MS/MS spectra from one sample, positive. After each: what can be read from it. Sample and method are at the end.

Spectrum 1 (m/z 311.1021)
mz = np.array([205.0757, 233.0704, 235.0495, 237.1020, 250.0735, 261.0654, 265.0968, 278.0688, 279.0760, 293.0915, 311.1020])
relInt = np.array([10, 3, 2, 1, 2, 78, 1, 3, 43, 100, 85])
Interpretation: Likely formula C17H14N2O4 ([M+H]+, ion C17H15N2O4+). Confidence 0.98. Eluted at 3.9 min.
Peak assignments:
205.0757 = C14H9N2+
261.0654 = C16H9N2O2+ loss of CH6O2
279.0760 = C16H11N2O3+ loss of CH4O
293.0915 = C17H13N2O3+ loss of H2O
311.1020 = C17H15N2O4+ (precursor)
Possible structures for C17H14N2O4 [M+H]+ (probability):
COC(=O)C(C)c1cccc2nc3c(C(=O)O)cccc3nc12 (in silico), p=0.14
COc1cc(C=Cc2nc3c(C(=O)O)cccc3[nH]2)ccc1O, p=0.10
something else, p=0.76

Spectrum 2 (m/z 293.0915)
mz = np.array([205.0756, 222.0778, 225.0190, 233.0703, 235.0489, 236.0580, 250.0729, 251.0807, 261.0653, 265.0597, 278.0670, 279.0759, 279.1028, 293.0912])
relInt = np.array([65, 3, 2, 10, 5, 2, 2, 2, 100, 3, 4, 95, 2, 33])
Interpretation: Likely formula C17H12N2O3 ([M+H]+, ion C17H13N2O3+). Confidence 0.99. Eluted at 3.9 min.
Peak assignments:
205.0756 = C14H9N2+ loss of C3H4O3
233.0703 = C15H9N2O+ loss of C2H4O2
261.0653 = C16H9N2O2+ loss of CH4O
279.0759 = C16H11N2O3+ loss of CH2
293.0912 = C17H13N2O3+ (precursor)

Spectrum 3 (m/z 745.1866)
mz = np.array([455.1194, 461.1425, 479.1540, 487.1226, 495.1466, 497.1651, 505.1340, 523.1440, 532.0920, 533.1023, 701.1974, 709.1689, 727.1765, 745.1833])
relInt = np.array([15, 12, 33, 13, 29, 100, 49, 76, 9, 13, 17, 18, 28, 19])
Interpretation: Best formula C27H30F2N8O15 as [M+H]+; not identified further. Eluted at 3.9 min.
Peak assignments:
701.1974 = C26H31F2N8O13+ loss of CO2
709.1689 = C27H27F2N8O13+ loss of 2 H2O
727.1765 = C27H29F2N8O14+ loss of H2O
745.1833 = C27H31F2N8O15+ (precursor)

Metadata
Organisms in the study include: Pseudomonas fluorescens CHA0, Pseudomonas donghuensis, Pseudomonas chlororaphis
Acquired on: Q Exactive HF
Preparation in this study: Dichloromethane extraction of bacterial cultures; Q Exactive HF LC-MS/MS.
Extract: dichloromethane
Study: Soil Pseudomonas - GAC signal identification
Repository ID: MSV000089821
